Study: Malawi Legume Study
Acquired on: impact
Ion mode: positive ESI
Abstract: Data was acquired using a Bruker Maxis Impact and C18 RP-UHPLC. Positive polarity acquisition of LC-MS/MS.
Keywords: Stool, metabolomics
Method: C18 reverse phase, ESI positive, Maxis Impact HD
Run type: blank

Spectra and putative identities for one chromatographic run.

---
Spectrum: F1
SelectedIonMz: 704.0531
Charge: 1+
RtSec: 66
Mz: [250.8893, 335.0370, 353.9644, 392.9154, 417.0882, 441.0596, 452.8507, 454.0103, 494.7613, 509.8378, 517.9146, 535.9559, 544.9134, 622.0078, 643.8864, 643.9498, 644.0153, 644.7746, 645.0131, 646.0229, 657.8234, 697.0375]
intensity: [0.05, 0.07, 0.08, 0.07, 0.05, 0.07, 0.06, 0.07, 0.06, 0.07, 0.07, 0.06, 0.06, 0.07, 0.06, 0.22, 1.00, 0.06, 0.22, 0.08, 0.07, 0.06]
Best formula C18H20F3N3O23 as [M+H]+; not identified further.
Fragment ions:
- m/z 645.0131 C16H16F3N2O22+ (loss of C2H5NO)

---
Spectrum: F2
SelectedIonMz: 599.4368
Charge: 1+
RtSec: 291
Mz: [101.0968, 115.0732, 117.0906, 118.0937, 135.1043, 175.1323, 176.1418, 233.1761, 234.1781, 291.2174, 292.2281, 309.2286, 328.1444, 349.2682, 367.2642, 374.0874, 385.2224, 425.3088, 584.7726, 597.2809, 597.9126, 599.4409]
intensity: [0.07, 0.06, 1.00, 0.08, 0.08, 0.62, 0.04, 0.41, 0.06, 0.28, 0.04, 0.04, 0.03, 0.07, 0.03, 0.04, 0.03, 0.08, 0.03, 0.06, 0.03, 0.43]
[M+H]+ of C30H62O11: PPG (10), CC(O)COC(C)COC(C)COC(C)COC(C)COC(C)COC(C)COC(C)COC(C)COC(C)CO, or an isomer much like it. Class: Organooxygen compounds.
Fragment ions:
- m/z 599.4409 C30H63O11+ (precursor)
- m/z 425.3088 C21H45O8+
- m/z 309.2286 C15H33O6+
- m/z 291.2174 C15H31O5+
- m/z 233.1761 C12H25O4+
- m/z 175.1323 C9H19O3+
- m/z 117.0906 C6H13O2+
- m/z 101.0968 C6H13O+
Chance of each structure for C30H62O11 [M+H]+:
- PPG (10), CC(O)COC(C)COC(C)COC(C)COC(C)COC(C)COC(C)COC(C)COC(C)COC(C)CO, p=42%
- CC(O)COC(C)COC(C)COC(C)COC(C)COCC(C)OCC(C)OCC(C)OCC(C)OCC(C)O, p=13%
- none of these, p=45%

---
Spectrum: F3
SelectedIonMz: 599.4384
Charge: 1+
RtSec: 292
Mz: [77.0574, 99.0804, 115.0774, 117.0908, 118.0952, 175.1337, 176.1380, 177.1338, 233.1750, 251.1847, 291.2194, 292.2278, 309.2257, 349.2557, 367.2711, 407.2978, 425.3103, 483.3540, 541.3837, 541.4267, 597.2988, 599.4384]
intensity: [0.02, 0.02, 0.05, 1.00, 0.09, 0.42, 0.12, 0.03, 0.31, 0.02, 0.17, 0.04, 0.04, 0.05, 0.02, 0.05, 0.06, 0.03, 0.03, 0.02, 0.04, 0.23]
[M+H]+ of C30H62O11: PPG (10), CC(O)COC(C)COC(C)COC(C)COC(C)COC(C)COC(C)COC(C)COC(C)COC(C)CO, or an isomer much like it.
Fragment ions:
- m/z 599.4384 C30H63O11+ (precursor)
- m/z 425.3103 C21H45O8+
- m/z 407.2978 C21H43O7+
- m/z 309.2257 C15H33O6+
- m/z 233.1750 C12H25O4+
- m/z 175.1337 C9H19O3+
- m/z 117.0908 C6H13O2+
Chance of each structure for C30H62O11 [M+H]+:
- PPG (10), CC(O)COC(C)COC(C)COC(C)COC(C)COC(C)COC(C)COC(C)COC(C)COC(C)CO, p=43%
- CC(O)COC(C)COC(C)COC(C)COC(C)COCC(C)OCC(C)OCC(C)OCC(C)OCC(C)O, p=13%
- none of these, p=44%

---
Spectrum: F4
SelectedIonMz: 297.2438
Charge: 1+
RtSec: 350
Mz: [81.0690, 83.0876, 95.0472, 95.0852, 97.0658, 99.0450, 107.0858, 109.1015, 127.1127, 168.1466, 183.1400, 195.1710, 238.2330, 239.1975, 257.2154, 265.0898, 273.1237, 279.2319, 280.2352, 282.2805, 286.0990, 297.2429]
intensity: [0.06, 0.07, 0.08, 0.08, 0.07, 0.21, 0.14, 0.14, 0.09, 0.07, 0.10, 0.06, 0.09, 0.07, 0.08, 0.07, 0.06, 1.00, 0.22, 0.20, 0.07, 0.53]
Composition C18H33O3+; not identified further.
Fragment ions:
- m/z 297.2429 C18H33O3+ (precursor)
- m/z 279.2319 C18H31O2+ (loss of H2O)
- m/z 127.1127 C8H15O+
- m/z 109.1015 C8H13+
- m/z 107.0858 C8H11+
- m/z 99.0450 C5H7O2+
- m/z 97.0658 C6H9O+
- m/z 95.0852 C7H11+
- m/z 81.0690 C6H9+

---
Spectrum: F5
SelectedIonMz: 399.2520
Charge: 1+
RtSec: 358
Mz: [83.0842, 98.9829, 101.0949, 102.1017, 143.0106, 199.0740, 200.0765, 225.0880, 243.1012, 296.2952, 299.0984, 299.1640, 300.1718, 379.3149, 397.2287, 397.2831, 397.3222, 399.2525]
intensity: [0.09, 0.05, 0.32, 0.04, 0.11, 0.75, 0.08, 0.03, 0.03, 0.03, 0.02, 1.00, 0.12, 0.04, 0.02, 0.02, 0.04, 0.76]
[M+H]+ of Tri(butoxyethyl)phosphate (C18H39O7P); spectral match. CCCCOCCOP(=O)(OCCOCCCC)OCCOCCCC.
Fragment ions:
- m/z 399.2525 C18H40O7P+ (precursor)
- m/z 299.1640 C12H28O6P+
- m/z 243.1012 C8H20O6P+
- m/z 225.0880 C8H18O5P+
- m/z 143.0106 C2H8O5P+
- m/z 101.0949 C6H13O+

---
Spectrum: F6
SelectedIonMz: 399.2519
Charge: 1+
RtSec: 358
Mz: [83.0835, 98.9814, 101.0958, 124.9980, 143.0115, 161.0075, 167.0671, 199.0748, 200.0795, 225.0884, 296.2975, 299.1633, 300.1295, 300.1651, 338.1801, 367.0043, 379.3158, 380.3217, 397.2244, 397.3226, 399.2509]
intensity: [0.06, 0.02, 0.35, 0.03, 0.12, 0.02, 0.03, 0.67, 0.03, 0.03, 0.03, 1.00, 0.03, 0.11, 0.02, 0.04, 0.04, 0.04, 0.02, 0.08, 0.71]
Tentative: Tri(butoxyethyl)phosphate (C18H39O7P, [M+H]+), CCCCOCCOP(=O)(OCCOCCCC)OCCOCCCC, or a close isomer.
Fragment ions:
- m/z 399.2509 C18H40O7P+ (precursor)
- m/z 299.1633 C12H28O6P+
- m/z 225.0884 C8H18O5P+
- m/z 143.0115 C2H8O5P+
- m/z 101.0958 C6H13O+

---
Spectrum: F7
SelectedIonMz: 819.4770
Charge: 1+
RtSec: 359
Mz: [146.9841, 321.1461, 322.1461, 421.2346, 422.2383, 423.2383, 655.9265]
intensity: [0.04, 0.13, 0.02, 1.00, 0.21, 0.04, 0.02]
Composition C36H78NaO14P2+; not identified further.
Fragment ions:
- m/z 146.9841 C4H4O4P+

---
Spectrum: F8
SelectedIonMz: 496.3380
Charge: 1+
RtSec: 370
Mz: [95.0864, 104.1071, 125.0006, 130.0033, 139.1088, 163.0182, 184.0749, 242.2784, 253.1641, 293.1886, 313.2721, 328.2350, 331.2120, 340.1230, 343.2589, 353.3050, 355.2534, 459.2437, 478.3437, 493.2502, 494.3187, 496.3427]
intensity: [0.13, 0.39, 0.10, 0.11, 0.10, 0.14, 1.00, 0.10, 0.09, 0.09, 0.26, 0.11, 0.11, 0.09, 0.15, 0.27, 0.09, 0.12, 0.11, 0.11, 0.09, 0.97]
Lipid: LPC 16:0 (C24H50NO7P, [M+H]+). Branching and the place of the chain on the backbone are not determined.
Fragment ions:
- m/z 496.3427 C24H51NO7P+ (precursor)
- m/z 353.3050 C22H41O3+
- m/z 313.2721 C19H37O3+
- m/z 293.1886 C14H30O4P+
- m/z 184.0749 C12H10NO+
- m/z 125.0006 C2H6O4P+
- m/z 104.1071 C5H14NO+
- m/z 95.0864 C7H11+

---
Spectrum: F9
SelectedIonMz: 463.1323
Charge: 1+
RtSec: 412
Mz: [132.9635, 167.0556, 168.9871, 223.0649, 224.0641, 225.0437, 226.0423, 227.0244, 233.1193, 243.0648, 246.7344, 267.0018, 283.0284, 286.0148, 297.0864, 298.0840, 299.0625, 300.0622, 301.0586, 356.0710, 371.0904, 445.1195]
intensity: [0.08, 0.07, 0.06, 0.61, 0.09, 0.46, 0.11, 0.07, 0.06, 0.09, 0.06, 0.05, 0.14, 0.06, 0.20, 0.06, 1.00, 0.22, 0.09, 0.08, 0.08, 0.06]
Composition C23H22F3N2O3S+; not identified further.
Fragment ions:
- m/z 445.1195 C23H20F3N2O2S+ (loss of H2O)
- m/z 356.0710 C20H13F3NS+

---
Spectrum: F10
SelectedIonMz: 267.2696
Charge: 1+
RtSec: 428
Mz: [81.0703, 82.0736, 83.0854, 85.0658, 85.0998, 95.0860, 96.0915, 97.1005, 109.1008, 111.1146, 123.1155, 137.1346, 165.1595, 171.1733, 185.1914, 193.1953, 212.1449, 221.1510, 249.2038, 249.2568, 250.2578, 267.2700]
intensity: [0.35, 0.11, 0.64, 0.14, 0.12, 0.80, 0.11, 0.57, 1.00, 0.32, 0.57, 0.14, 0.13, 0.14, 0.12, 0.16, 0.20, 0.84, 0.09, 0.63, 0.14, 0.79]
Composition C18H35O+; not identified further.
Fragment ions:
- m/z 267.2700 C18H35O+ (precursor)
- m/z 249.2568 C18H33+ (loss of H2O)
- m/z 193.1953 C14H25+ (loss of C4H10O)
- m/z 185.1914 C12H25O+ (loss of C6H10)
- m/z 171.1733 C11H23O+ (loss of C7H12)
- m/z 109.1008 C8H13+
- m/z 97.1005 C7H13+
- m/z 95.0860 C7H11+
- m/z 85.0658 C5H9O+
- m/z 83.0854 C6H11+
- m/z 81.0703 C6H9+

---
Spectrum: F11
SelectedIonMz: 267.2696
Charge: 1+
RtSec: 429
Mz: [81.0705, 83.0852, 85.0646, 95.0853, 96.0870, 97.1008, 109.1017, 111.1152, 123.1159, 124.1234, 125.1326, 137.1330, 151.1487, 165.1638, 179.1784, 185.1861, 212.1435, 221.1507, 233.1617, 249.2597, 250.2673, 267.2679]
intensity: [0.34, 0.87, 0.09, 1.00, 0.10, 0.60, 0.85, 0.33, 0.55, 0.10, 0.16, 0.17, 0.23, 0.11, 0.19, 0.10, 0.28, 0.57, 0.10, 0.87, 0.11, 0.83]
Composition C18H35O+; not identified further.
Fragment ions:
- m/z 267.2679 C18H35O+ (precursor)
- m/z 249.2597 C18H33+ (loss of H2O)
- m/z 179.1784 C13H23+ (loss of C5H12O)
- m/z 165.1638 C12H21+
- m/z 151.1487 C11H19+
- m/z 137.1330 C10H17+
- m/z 125.1326 C9H17+
- m/z 123.1159 C9H15+
- m/z 109.1017 C8H13+
- m/z 97.1008 C7H13+
- m/z 95.0853 C7H11+
- m/z 85.0646 C5H9O+
- m/z 83.0852 C6H11+
- m/z 81.0705 C6H9+

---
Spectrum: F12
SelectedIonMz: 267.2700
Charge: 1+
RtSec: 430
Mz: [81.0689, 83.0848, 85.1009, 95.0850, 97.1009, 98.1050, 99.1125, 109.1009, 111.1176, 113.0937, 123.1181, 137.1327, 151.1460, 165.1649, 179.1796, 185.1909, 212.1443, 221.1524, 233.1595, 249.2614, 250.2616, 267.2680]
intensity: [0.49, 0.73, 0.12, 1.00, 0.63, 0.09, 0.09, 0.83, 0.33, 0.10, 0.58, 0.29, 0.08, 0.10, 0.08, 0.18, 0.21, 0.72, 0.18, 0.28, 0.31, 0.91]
Composition C18H35O+; not identified further.
Fragment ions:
- m/z 267.2680 C18H35O+ (precursor)
- m/z 185.1909 C12H25O+ (loss of C6H10)
- m/z 179.1796 C13H23+ (loss of C5H12O)
- m/z 165.1649 C12H21+
- m/z 137.1327 C10H17+
- m/z 123.1181 C9H15+
- m/z 111.1176 C8H15+
- m/z 109.1009 C8H13+
- m/z 97.1009 C7H13+
- m/z 95.0850 C7H11+
- m/z 85.1009 C6H13+
- m/z 83.0848 C6H11+
- m/z 81.0689 C6H9+
